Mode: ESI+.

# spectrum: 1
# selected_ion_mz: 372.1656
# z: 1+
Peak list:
(117.055, 408) C5H9O3+
(203.106, 186) C13H15O2+
(227.107, 164) C15H15O2+
(231.102, 271) C14H15O3+
(245.117, 250) C15H17O3+
(259.097, 247) C15H15O4+
(263.129, 198) C15H19O4+
(273.112, 318) C16H17O4+
(277.107, 239) C15H17O5+
(291.087, 176) C15H15O6+
(291.123, 565) C16H19O5+
(295.119, 156)
(301.107, 236) C17H17O5+
(301.143, 157)
(305.103, 173) C16H17O6+
(309.133, 385) C16H21O6+
(319.118, 635) C17H19O6+
(319.154, 286)
(337.092, 245)
(337.128, 1000) C17H21O7+
(337.166, 264)
(355.138, 628) C17H23O8+
-> The ion is C17H26NO8+. RT = 242 s

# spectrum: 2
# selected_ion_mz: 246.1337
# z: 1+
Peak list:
(91.054, 32)
(95.086, 34)
(105.070, 567) C8H9+
(109.065, 33)
(123.080, 129) C8H11O+
(133.065, 352) C9H9O+
(135.080, 143) C9H11O+
(151.075, 825) C9H11O2+
(155.070, 34)
(161.060, 327) C10H9O2+
(165.091, 577) C10H13O2+
(169.086, 321) C9H13O3+
(179.070, 405) C10H11O3+
(183.102, 125) C10H15O3+
(193.086, 377) C11H13O3+
(193.123, 33)
(197.081, 1000) C10H13O4+
(211.097, 546) C11H15O4+
(215.092, 340) C10H15O5+
(229.107, 733) C11H17O5+
(246.130, 58)
-> The ion is C11H20NO5+. RT = 226 s

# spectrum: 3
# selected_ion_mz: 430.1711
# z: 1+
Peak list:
(215.107, 200) C14H15O2+
(243.102, 276)
(257.118, 230) C16H17O3+
(271.097, 223) C16H15O4+
(285.112, 217) C17H17O4+
(289.108, 300) C16H17O5+
(303.123, 348) C17H19O5+
(317.102, 304) C17H17O6+
(331.118, 512) C18H19O6+
(331.155, 287)
(335.113, 276) C17H19O7+
(349.092, 201) C17H17O8+
(349.129, 660) C18H21O7+
(359.112, 367)
(359.148, 250)
(363.108, 253) C18H19O8+
(367.141, 431)
(377.123, 759) C19H21O8+
(377.161, 375)
(395.134, 1000) C19H23O9+
(413.144, 358) C19H25O10+
(430.167, 219) C19H28NO10+ precursor
-> Likely formula C19H24O10 ([M+NH4]+, ion C19H28NO10+). RT = 228 s

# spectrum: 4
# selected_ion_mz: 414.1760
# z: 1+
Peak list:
(85.029, 124) C4H5O2+
(99.044, 333) C5H7O2+
(101.060, 1000) C5H9O2+
(111.044, 210) C6H7O2+
(127.039, 160) C6H7O3+
(129.091, 434) C7H13O2+
(157.086, 188) C8H13O3+
(175.097, 183) C8H15O4+
(269.118, 130) C17H17O3+
(273.113, 153) C16H17O4+
(287.128, 175) C17H19O4+
(301.108, 162) C17H17O5+
(315.123, 221) C18H19O5+
(333.097, 170) C17H17O7+
(333.134, 281) C18H21O6+
(343.118, 145) C19H19O6+
(351.146, 151)
(361.129, 407) C19H21O7+
(361.166, 124)
(379.101, 241)
(379.139, 500) C19H23O8+
(397.155, 261)
-> Likely formula C19H24O9 ([M+NH4]+, ion C19H28NO9+). RT = 230 s

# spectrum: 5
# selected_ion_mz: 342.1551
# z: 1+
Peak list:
(80.050, 1000) C5H6N+
(83.049, 130) C5H7O+
(97.065, 134) C6H9O+
(98.060, 582) C5H8NO+
(99.080, 94) C6H11O+
(111.044, 139) C6H7O2+
(118.065, 152) C8H8N+
(124.039, 85) C6H6NO2+
(125.060, 152) C7H9O2+
(132.081, 113) C9H10N+
(143.070, 130) C7H11O3+
(158.081, 238) C7H12NO3+
(160.076, 234) C10H10NO+
(178.086, 107) C10H12NO2+
(184.060, 126) C8H10NO4+
(192.102, 113) C11H14NO2+
(210.113, 182) C11H16NO3+
(250.105, 91)
(250.128, 105) C10H20NO6+
(282.134, 850) C14H20NO5+
(307.114, 146)
(325.128, 140) C16H21O7+
-> The ion is C16H24NO7+. RT = 232 s

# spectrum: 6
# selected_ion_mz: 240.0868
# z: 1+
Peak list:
(84.081, 38) C5H10N+
(124.076, 34) C7H10NO+
(138.091, 35) C8H12NO+
(159.044, 42) C10H7O2+
(162.054, 34) C9H8NO2+
(162.091, 48) C10H12NO+
(163.075, 52) C10H11O2+
(166.086, 65) C9H12NO2+
(180.064, 79)
(180.101, 129)
(180.138, 66)
(181.085, 34) C10H13O3+
(190.050, 57) C10H8NO3+
(194.118, 51)
(205.086, 51)
(208.060, 540) C10H10NO4+
(208.096, 126)
(222.078, 37)
(222.112, 159)
(222.148, 36)
(223.096, 93)
(240.087, 1000) C11H14NO5+ precursor
-> The ion is C11H14NO5+. RT = 231 s

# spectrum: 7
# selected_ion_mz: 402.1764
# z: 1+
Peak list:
(215.107, 287) C14H15O2+
(219.102, 259) C13H15O3+
(243.102, 276) C15H15O3+
(257.118, 248) C16H17O3+
(261.113, 333) C15H17O4+
(275.128, 317) C16H19O4+
(289.107, 380) C16H17O5+
(293.102, 259) C15H17O6+
(303.123, 688) C17H19O5+
(307.118, 296) C16H19O6+
(321.097, 400) C16H17O7+
(321.133, 613) C17H21O6+
(331.118, 418) C18H19O6+
(339.107, 271) C16H19O8+
(339.144, 292) C17H23O7+
(349.091, 303)
(349.128, 845) C18H21O7+
(367.101, 515)
(367.140, 1000) C18H23O8+
(384.196, 284)
(385.152, 364)
(402.179, 256) C18H28NO9+ precursor
-> Likely formula C18H24O9 ([M+NH4]+, ion C18H28NO9+). RT = 240 s

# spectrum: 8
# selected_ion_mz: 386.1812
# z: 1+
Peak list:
(217.122, 210) C14H17O2+
(241.122, 196) C16H17O2+
(245.081, 195)
(245.117, 249) C15H17O3+
(259.097, 285) C15H15O4+
(259.133, 293) C16H19O3+
(273.112, 278) C16H17O4+
(277.108, 227) C15H17O5+
(287.128, 548) C17H19O4+
(291.123, 367) C16H19O5+
(305.102, 354) C16H17O6+
(305.139, 590) C17H21O5+
(315.123, 347) C18H19O5+
(323.112, 419) C16H19O7+
(323.150, 302) C17H23O6+
(333.096, 234)
(333.133, 789) C18H21O6+
(351.107, 595)
(351.144, 1000) C18H23O7+
(369.118, 359)
(369.155, 489) C18H25O8+
(386.185, 236) C18H28NO8+ precursor
-> Likely formula C18H24O8 ([M+NH4]+, ion C18H28NO8+). RT = 253 s

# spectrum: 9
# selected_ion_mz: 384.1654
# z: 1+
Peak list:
(83.049, 228) C5H7O+
(85.029, 319) C4H5O2+
(85.065, 1000) C5H9O+
(99.044, 593) C5H7O2+
(111.044, 228) C6H7O2+
(125.060, 275) C7H9O2+
(143.070, 927) C7H11O3+
(175.097, 199) C8H15O4+
(243.103, 227)
(257.118, 249) C16H17O3+
(285.112, 318) C17H17O4+
(289.108, 206)
(303.123, 499) C17H19O5+
(321.134, 384) C17H21O6+
(331.118, 494) C18H19O6+
(331.155, 353)
(349.092, 209)
(349.129, 967) C18H21O7+
(349.165, 238)
(366.158, 203)
(367.139, 890) C18H23O8+
(384.168, 379) C18H26NO8+ precursor
-> The ion is C18H26NO8+. RT = 239 s

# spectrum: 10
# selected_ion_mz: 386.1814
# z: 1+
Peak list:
(201.091, 263) C13H13O2+
(231.101, 242)
(241.123, 265) C16H17O2+
(245.118, 277) C15H17O3+
(259.097, 341) C15H15O4+
(259.133, 323) C16H19O3+
(273.112, 262) C16H17O4+
(277.107, 237) C15H17O5+
(287.092, 280) C16H15O5+
(287.128, 509) C17H19O4+
(291.086, 262) C15H15O6+
(305.102, 542) C16H17O6+
(305.139, 647) C17H21O5+
(315.123, 419) C18H19O5+
(323.113, 496) C16H19O7+
(323.150, 283) C17H23O6+
(333.097, 535)
(333.134, 1000) C18H21O6+
(351.107, 973)
(351.144, 947) C18H23O7+
(369.119, 543)
(369.156, 576) C18H25O8+
-> Likely formula C18H24O8 ([M+NH4]+, ion C18H28NO8+). RT = 229 s

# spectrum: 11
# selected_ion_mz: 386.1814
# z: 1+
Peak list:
(227.106, 219) C15H15O2+
(231.101, 250)
(245.118, 304) C15H17O3+
(259.096, 291) C15H15O4+
(259.133, 251) C16H19O3+
(273.112, 262) C16H17O4+
(277.108, 262) C15H17O5+
(287.092, 202) C16H15O5+
(287.128, 496) C17H19O4+
(291.086, 209) C15H15O6+
(291.123, 224) C16H19O5+
(305.102, 431) C16H17O6+
(305.139, 577) C17H21O5+
(315.123, 313) C18H19O5+
(323.113, 396) C16H19O7+
(323.150, 255) C17H23O6+
(333.096, 338)
(333.134, 835) C18H21O6+
(351.107, 645)
(351.145, 1000) C18H23O7+
(369.117, 440)
(369.156, 460)
-> Likely formula C18H24O8 ([M+NH4]+, ion C18H28NO8+). RT = 245 s

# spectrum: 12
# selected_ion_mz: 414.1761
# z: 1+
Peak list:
(227.107, 197) C15H15O2+
(245.117, 198) C15H17O3+
(269.117, 198) C17H17O3+
(273.112, 309) C16H17O4+
(287.091, 193) C16H15O5+
(287.128, 310) C17H19O4+
(301.107, 264) C17H17O5+
(315.122, 440) C18H19O5+
(315.159, 201)
(319.118, 197) C17H19O6+
(333.096, 216) C17H17O7+
(333.133, 562) C18H21O6+
(343.118, 261) C19H19O6+
(343.154, 207)
(347.113, 229) C18H19O7+
(351.145, 295) C18H23O7+
(361.128, 659) C19H21O7+
(361.166, 312)
(379.100, 269)
(379.139, 1000) C19H23O8+
(379.177, 229)
(397.152, 493)
-> Likely formula C19H24O9 ([M+NH4]+, ion C19H28NO9+). RT = 252 s

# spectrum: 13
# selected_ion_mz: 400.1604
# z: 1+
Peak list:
(141.055, 175) C7H9O3+
(215.107, 170) C14H15O2+
(229.121, 164)
(231.101, 184) C14H15O3+
(259.097, 214) C15H15O4+
(273.112, 278) C16H17O4+
(287.091, 216) C16H15O5+
(291.123, 179) C16H19O5+
(301.107, 356) C17H17O5+
(301.144, 271)
(305.103, 218) C16H17O6+
(319.118, 612) C17H19O6+
(319.154, 184)
(329.102, 235) C18H17O6+
(329.139, 256)
(337.129, 379) C17H21O7+
(347.113, 582) C18H19O7+
(347.150, 404)
(365.123, 1000) C18H21O8+
(365.161, 321)
(383.133, 592) C18H23O9+
(400.155, 214)
-> Likely formula C18H22O9 ([M+NH4]+, ion C18H26NO9+). RT = 228 s

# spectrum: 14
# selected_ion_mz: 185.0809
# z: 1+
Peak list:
(83.049, 46) C5H7O+
(97.065, 249) C6H9O+
(111.044, 49) C6H7O2+
(121.028, 61) C7H5O2+
(125.060, 1000) C7H9O2+
(139.075, 30)
(153.055, 93) C8H9O3+
(157.086, 32)
(171.065, 437) C8H11O4+
(185.081, 585) C9H13O4+ precursor
-> The ion is C9H13O4+. RT = 228 s

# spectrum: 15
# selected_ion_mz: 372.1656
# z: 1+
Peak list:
(203.106, 172) C13H15O2+
(213.092, 164) C14H13O2+
(217.122, 163) C14H17O2+
(231.102, 280) C14H15O3+
(245.118, 274) C15H17O3+
(259.097, 257) C15H15O4+
(263.128, 230) C15H19O4+
(273.112, 263) C16H17O4+
(273.149, 200)
(277.107, 277) C15H17O5+
(291.123, 545) C16H19O5+
(291.159, 216)
(295.119, 189) C15H19O6+
(301.107, 223) C17H17O5+
(301.144, 171)
(309.133, 379) C16H21O6+
(319.117, 560) C17H19O6+
(319.154, 519)
(337.092, 191)
(337.128, 1000) C17H21O7+
(337.166, 469)
(355.139, 508) C17H23O8+
-> Likely formula C17H22O8 ([M+NH4]+, ion C17H26NO8+). RT = 255 s

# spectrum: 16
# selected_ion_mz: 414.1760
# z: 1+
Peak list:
(85.065, 247) C5H9O+
(131.070, 300) C6H11O3+
(141.055, 260) C7H9O3+
(191.091, 188) C8H15O5+
(255.101, 200) C16H15O3+
(269.117, 209) C17H17O3+
(273.112, 266) C16H17O4+
(287.128, 303) C17H19O4+
(301.107, 313) C17H17O5+
(315.123, 494) C18H19O5+
(315.159, 184)
(319.118, 290) C17H19O6+
(333.134, 582) C18H21O6+
(343.118, 275) C19H19O6+
(347.114, 203) C18H19O7+
(351.145, 305) C18H23O7+
(361.128, 673) C19H21O7+
(361.166, 314)
(365.123, 215) C18H21O8+
(379.100, 240)
(379.139, 1000) C19H23O8+
(397.151, 530) C19H25O9+
-> Likely formula C19H24O9 ([M+NH4]+, ion C19H28NO9+). RT = 258 s

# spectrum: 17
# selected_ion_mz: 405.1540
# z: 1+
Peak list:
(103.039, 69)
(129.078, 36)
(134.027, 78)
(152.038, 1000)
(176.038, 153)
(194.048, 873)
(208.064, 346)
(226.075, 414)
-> No confident match or formula. RT = 234 s

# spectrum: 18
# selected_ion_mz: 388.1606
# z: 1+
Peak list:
(205.086, 191) C12H13O3+
(243.102, 278) C15H15O3+
(247.097, 226) C14H15O4+
(261.112, 385) C15H17O4+
(275.092, 305) C15H15O5+
(279.123, 221) C15H19O5+
(289.107, 533) C16H17O5+
(289.143, 232)
(293.102, 343) C15H17O6+
(307.118, 694) C16H19O6+
(311.113, 192) C15H19O7+
(317.102, 294) C17H17O6+
(317.139, 292)
(321.097, 205) C16H17O7+
(325.129, 420) C16H21O7+
(335.112, 791) C17H19O7+
(335.149, 475)
(353.086, 213)
(353.123, 1000) C17H21O8+
(353.160, 316)
(371.133, 416) C17H23O9+
(388.164, 242) C17H26NO9+ precursor
-> Likely formula C17H22O9 ([M+NH4]+, ion C17H26NO9+). Likely class: Prenol lipids. RT = 228 s

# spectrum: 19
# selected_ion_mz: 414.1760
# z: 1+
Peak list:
(227.107, 220) C15H15O2+
(255.101, 198) C16H15O3+
(269.117, 188) C17H17O3+
(273.112, 210) C16H17O4+
(287.128, 297) C17H19O4+
(301.107, 193) C17H17O5+
(315.123, 447) C18H19O5+
(315.160, 185)
(319.118, 223) C17H19O6+
(333.097, 250) C17H17O7+
(333.134, 581) C18H21O6+
(343.118, 292) C19H19O6+
(343.155, 197)
(351.145, 369) C18H23O7+
(361.091, 202)
(361.129, 796) C19H21O7+
(361.166, 268)
(379.101, 331)
(379.139, 1000) C19H23O8+
(397.111, 213)
(397.154, 513)
(414.174, 217) C19H28NO9+ precursor
-> Likely formula C19H24O9 ([M+NH4]+, ion C19H28NO9+). RT = 236 s

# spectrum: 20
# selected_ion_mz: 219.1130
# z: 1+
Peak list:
(132.081, 48) C9H10N+
(159.092, 781) C10H11N2+
(160.076, 1000) C10H10NO+
(177.102, 434) C10H13N2O+
(201.102, 208) C12H13N2O+
(219.113, 168) C12H15N2O2+ precursor
-> Likely formula C12H14N2O2 ([M+H]+, ion C12H15N2O2+). RT = 232 s.
Candidates for C12H14N2O2 [M+H]+, with the chance of each: N-Acetylserotonin, CC(=O)NCCc1c[nH]c2ccc(O)cc12, p=0.11 | 3a-acetoxyl-1,2,3,3a,8,8a-hexahydropyrrolo-[2,3-b]indol, CC(=O)OC12CCNC1Nc1ccccc12, p=0.03 | other, p=0.86

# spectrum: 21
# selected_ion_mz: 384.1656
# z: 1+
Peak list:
(157.050, 737) C7H9O4+
(215.107, 196) C14H15O2+
(243.102, 214) C15H15O3+
(257.118, 253) C16H17O3+
(261.113, 195) C15H17O4+
(271.097, 194) C16H15O4+
(275.094, 184)
(275.126, 224)
(285.112, 314) C17H17O4+
(285.148, 183)
(289.107, 211) C16H17O5+
(303.123, 546) C17H19O5+
(321.097, 199) C16H17O7+
(321.135, 407)
(331.118, 530) C18H19O6+
(331.154, 364)
(349.092, 265)
(349.129, 1000) C18H21O7+
(349.166, 330)
(366.154, 199) C18H24NO7+
(367.140, 862) C18H23O8+
(384.161, 370)
-> The ion is C18H26NO8+. RT = 232 s

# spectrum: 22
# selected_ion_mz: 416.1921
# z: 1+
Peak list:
(117.055, 455) C5H9O3+
(243.101, 325)
(275.093, 328)
(285.112, 334) C17H17O4+
(289.107, 488) C16H17O5+
(299.128, 299) C18H19O4+
(303.123, 452) C17H19O5+
(307.118, 362) C16H19O6+
(317.102, 379) C17H17O6+
(317.139, 597) C18H21O5+
(321.097, 400) C16H17O7+
(335.112, 737) C17H19O7+
(335.150, 560) C18H23O6+
(345.134, 416) C19H21O6+
(349.122, 296)
(353.123, 534) C17H21O8+
(363.107, 604)
(363.144, 1000) C19H23O7+
(381.117, 859)
(381.155, 906) C19H25O8+
(399.122, 455)
(416.197, 493)
-> Likely formula C19H26O9 ([M+NH4]+, ion C19H30NO9+). RT = 257 s

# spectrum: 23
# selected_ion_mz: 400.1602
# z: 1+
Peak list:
(227.107, 181) C15H15O2+
(229.122, 181) C15H17O2+
(231.101, 193) C14H15O3+
(259.096, 264) C15H15O4+
(273.112, 268) C16H17O4+
(287.091, 220) C16H15O5+
(291.123, 199) C16H19O5+
(301.107, 354) C17H17O5+
(301.144, 248)
(305.103, 240) C16H17O6+
(319.118, 508) C17H19O6+
(319.154, 234)
(329.102, 215) C18H17O6+
(329.139, 226)
(333.098, 179) C17H17O7+
(337.129, 380) C17H21O7+
(347.112, 554) C18H19O7+
(347.150, 466)
(351.107, 171) C17H19O8+
(365.123, 1000) C18H21O8+
(365.161, 357)
(383.131, 530)
-> Likely formula C18H22O9 ([M+NH4]+, ion C18H26NO9+). RT = 243 s

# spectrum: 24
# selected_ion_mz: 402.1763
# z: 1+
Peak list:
(89.060, 352) C4H9O2+
(243.102, 303) C15H15O3+
(257.118, 315) C16H17O3+
(261.112, 327) C15H17O4+
(275.092, 256) C15H15O5+
(275.128, 312) C16H19O4+
(289.107, 354) C16H17O5+
(293.102, 249) C15H17O6+
(303.123, 635) C17H19O5+
(307.118, 288) C16H19O6+
(321.097, 412) C16H17O7+
(321.133, 661) C17H21O6+
(331.118, 409) C18H19O6+
(339.107, 292) C16H19O8+
(339.144, 324) C17H23O7+
(349.091, 416)
(349.129, 967) C18H21O7+
(367.101, 641)
(367.139, 1000) C18H23O8+
(384.197, 408)
(385.153, 435)
(402.179, 310) C18H28NO9+ precursor
-> Likely formula C18H24O9 ([M+NH4]+, ion C18H28NO9+). RT = 234 s

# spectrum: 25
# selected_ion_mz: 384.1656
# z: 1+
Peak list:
(201.091, 145) C13H13O2+
(215.107, 179) C14H15O2+
(229.122, 180) C15H17O2+
(243.102, 234) C15H15O3+
(257.118, 210) C16H17O3+
(259.134, 143) C16H19O3+
(261.112, 168) C15H17O4+
(271.097, 186) C16H15O4+
(275.128, 229) C16H19O4+
(285.112, 313) C17H17O4+
(285.149, 200)
(289.108, 255) C16H17O5+
(303.123, 578) C17H19O5+
(303.158, 144)
(313.107, 151) C18H17O5+
(321.134, 425) C17H21O6+
(331.117, 470) C18H19O6+
(331.155, 334)
(349.129, 1000) C18H21O7+
(349.166, 321)
(367.140, 902) C18H23O8+
(384.163, 298) C18H26NO8+ precursor
-> The ion is C18H26NO8+. RT = 255 s

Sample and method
Source given for the study: Ocean Environmental Samples
Instrument: Q Exactive
Method: Q Exactive LC-MS
Dataset: 220420 PlumesBlooms EnvMetabOrbi
